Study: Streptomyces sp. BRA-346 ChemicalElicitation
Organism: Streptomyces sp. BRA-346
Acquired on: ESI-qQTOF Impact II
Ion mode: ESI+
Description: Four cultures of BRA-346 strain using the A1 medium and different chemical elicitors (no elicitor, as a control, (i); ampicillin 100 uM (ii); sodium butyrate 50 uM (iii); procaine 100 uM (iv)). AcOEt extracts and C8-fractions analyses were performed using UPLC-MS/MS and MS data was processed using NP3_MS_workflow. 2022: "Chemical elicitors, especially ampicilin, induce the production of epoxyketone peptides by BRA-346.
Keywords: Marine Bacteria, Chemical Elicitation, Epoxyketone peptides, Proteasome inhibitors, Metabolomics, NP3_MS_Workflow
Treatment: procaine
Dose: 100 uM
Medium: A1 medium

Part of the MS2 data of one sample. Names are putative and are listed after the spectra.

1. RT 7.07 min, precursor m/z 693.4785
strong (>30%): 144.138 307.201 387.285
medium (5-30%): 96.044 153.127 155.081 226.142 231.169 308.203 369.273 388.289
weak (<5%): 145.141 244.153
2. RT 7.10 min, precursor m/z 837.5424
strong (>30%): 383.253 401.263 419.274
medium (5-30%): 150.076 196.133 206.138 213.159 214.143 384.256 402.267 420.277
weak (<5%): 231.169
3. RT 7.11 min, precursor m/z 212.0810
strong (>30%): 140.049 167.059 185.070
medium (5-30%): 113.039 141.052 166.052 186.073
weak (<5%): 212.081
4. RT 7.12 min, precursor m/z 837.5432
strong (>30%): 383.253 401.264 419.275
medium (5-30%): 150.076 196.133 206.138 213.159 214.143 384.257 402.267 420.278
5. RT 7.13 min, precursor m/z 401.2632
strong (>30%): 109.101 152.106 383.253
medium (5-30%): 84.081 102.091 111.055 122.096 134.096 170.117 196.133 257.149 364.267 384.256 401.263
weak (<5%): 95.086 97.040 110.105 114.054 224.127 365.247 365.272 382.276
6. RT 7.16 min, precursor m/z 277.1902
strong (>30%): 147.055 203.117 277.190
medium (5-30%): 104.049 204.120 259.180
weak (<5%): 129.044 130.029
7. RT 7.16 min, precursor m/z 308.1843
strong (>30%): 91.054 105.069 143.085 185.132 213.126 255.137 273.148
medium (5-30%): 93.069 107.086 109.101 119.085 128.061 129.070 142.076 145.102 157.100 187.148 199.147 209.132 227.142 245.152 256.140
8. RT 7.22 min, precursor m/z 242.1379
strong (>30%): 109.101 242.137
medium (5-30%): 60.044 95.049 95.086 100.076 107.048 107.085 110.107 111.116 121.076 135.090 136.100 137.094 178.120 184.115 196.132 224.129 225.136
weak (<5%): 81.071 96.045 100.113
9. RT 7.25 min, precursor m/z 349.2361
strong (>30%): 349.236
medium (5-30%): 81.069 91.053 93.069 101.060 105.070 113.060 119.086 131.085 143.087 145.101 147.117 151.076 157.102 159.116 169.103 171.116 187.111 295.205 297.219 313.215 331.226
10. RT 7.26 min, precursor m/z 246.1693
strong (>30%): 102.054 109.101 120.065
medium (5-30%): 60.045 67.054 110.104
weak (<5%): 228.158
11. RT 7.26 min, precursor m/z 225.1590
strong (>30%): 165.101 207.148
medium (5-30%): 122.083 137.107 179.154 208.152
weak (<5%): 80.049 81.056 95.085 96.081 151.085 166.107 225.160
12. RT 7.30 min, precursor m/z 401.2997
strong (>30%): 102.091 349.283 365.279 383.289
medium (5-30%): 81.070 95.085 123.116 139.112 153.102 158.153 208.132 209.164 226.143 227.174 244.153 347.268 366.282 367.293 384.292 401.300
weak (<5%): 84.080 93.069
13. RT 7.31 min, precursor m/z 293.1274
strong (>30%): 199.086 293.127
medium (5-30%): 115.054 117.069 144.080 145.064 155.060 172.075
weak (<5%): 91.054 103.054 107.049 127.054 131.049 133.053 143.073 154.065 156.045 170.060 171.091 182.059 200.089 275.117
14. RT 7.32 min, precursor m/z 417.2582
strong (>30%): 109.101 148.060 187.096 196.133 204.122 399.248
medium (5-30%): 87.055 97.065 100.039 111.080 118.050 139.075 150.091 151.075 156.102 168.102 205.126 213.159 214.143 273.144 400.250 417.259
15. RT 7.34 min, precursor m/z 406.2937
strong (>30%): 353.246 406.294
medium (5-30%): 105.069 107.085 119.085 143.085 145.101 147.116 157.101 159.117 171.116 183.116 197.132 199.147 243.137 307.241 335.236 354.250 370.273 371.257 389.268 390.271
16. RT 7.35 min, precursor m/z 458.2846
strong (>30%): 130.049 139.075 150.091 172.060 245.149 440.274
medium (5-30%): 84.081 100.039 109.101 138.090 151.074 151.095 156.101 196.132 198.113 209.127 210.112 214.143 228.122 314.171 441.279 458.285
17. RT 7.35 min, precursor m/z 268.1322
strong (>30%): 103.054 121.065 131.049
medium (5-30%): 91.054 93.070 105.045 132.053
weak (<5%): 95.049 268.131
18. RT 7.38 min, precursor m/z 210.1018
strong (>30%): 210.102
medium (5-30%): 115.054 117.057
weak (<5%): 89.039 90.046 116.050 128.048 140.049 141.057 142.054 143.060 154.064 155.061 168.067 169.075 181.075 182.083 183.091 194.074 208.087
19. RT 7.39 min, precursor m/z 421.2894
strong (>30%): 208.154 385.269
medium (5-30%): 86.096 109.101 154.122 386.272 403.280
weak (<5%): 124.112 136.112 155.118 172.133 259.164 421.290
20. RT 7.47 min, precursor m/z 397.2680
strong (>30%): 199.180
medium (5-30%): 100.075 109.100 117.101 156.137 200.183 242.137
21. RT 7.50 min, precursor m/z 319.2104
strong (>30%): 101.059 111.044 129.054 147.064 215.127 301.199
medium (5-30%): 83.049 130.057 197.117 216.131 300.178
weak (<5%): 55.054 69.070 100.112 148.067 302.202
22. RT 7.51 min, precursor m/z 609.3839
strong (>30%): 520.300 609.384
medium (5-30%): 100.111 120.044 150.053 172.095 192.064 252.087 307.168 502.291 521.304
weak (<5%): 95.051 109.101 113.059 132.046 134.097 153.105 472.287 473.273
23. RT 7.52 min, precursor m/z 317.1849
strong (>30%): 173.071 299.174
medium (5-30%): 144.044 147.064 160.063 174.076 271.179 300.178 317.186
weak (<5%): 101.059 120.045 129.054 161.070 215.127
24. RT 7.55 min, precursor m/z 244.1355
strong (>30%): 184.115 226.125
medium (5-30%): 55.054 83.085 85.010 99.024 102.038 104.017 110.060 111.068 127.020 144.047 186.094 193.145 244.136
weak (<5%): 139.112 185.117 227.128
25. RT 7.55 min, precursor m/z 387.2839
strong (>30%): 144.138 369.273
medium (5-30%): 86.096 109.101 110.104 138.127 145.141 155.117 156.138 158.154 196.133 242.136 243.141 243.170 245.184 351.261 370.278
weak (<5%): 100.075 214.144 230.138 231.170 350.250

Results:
1 (693.4785): No confident match or formula.
2 (837.5424): Unknown.
3 (212.0810): The ion is C12H10N3O+.
4 (837.5432): Unassigned.
5 (401.2632): The ion is C20H37N2O6+. Possibly formed in the source.
6 (277.1902): Likely formula C16H24N2O2 ([M+H]+, ion C16H25N2O2+).
Chance of each structure for C16H24N2O2 [M+H]+: CCCCN(CCCC)C(=N)c1ccccc1C(=O)O (in silico): 0.14; CCCCN(C=Nc1ccccc1C(=O)O)CCCC (in silico): 0.05; 3,3-dibutoxyisoindol-1-amine, CCCCOC1(OCCCC)N=C(N)c2ccccc21: 0.04; not listed: 0.77
7 (308.1843): The ion is C17H26NO4+. Confidence 0.99.
8 (242.1379): The ion is C12H20NO4+. Class: Carboxylic acids and derivatives. Confidence 1.00.
9 (349.2361): Likely formula C21H32O4 ([M+H]+, ion C21H33O4+). Class: Steroids and steroid derivatives.
Chance of each structure for C21H32O4 [M+H]+: Alfadolone, CC12CC(=O)C3C(CCC4CC(O)CCC43C)C1CCC2C(=O)CO: 0.43; CC(=O)C1(O)CCC2C3CCC4CC(O)CCC4(C)C3C(=O)CC21C: 0.10; CC(=O)C1CCC2C3CC=C4CC(O)CC(OO)C4(C)C3CCC12C: 0.05; not listed: 0.42
10 (246.1693): The ion is C12H24NO4+. Class: Carboxylic acids and derivatives.
11 (225.1590): Likely formula C12H20N2O2 ([M+H]+, ion C12H21N2O2+). Class: Diazines.
Chance of each structure for C12H20N2O2 [M+H]+: 6-(2-hydroxybutan-2-yl)-3-(2-methylpropyl)-1H-pyrazin-2-one, CCC(C)(O)c1cnc(CC(C)C)c(=O)[nH]1: 0.24; Neoaspergillic acid, CC(C)Cc1ncc(CC(C)C)[n+]([O-])c1O: 0.05; Aspergillic acid, CCC(C)c1cnc(CC(C)C)c(=O)n1O: 0.04; not listed: 0.67
12 (401.2997): Likely formula C21H40N2O5 ([M+H]+, ion C21H41N2O5+).
13 (293.1274): Likely formula C18H16N2O2 ([M+H]+, ion C18H17N2O2+). Class: Phenols.
Chance of each structure for C18H16N2O2 [M+H]+: 4-({5-[(4-hydroxyphenyl)methyl]pyrazin-2-yl}methyl)phenol, Oc1ccc(Cc2cnc(Cc3ccc(O)cc3)cn2)cc1: 0.53; Lentzeacin C, Oc1ccc(Cc2cncc(Cc3ccc(O)cc3)n2)cc1: 0.04; not listed: 0.43
14 (417.2582): Assigned ions: 399.248 C20H35N2O6+, 204.122 C9H18NO4+, 148.060 C5H10NO4+. Likely formula C20H36N2O7 ([M+H]+, ion C20H37N2O7+). Class: Carboxylic acids and derivatives. Confidence 0.95.
15 (406.2937): Assigned ions: 389.268 C24H37O4+, 371.257 C24H35O3+, 353.246 C24H33O2+, 307.241 C23H31+. The ion is C24H40NO4+. Class: Steroids and steroid derivatives. Confidence 0.99.
16 (458.2846): Likely formula C22H39N3O7 ([M+H]+, ion C22H40N3O7+). Confidence 0.90.
17 (268.1322): The ion is C17H18NO2+. Class: Cinnamic acids and derivatives.
18 (210.1018): Likely formula C13H11N3 ([M+H]+, ion C13H12N3+). Confidence 0.96.
19 (421.2894): Likely formula C20H40N2O7 ([M+H]+, ion C20H41N2O7+). Class: Carboxylic acids and derivatives.
20 (397.2680): Likely formula C21H36N2O5 ([M+H]+, ion C21H37N2O5+). Class: Carboxylic acids and derivatives. Confidence 0.88.
21 (319.2104): Likely formula C16H30O6 ([M+H]+, ion C16H31O6+). Class: Fatty Acyls.
Chance of each structure for C16H30O6 [M+H]+: bis(3-hydroxy-2,2-dimethylpropyl) hexanedioate, CC(C)(CO)COC(=O)CCCCC(=O)OCC(C)(C)CO: 0.21; bis(5-hydroxypentyl) hexanedioate, O=C(CCCCC(=O)OCCCCCO)OCCCCCO: 0.05; not listed: 0.74
22 (609.3839): Unassigned.
23 (317.1849): Likely formula C18H24N2O3 ([M+H]+, ion C18H25N2O3+).
Chance of each structure for C18H24N2O3 [M+H]+: O=C(O)CCCCCCCCCc1nc2ccccc2c(=O)[nH]1 (in silico): 0.20; not listed: 0.80
24 (244.1355): Ion formula probably C12H22NO2S+. Confidence 0.76.
25 (387.2839): Likely formula C20H38N2O5 ([M+H]+, ion C20H39N2O5+). Confidence 0.84.
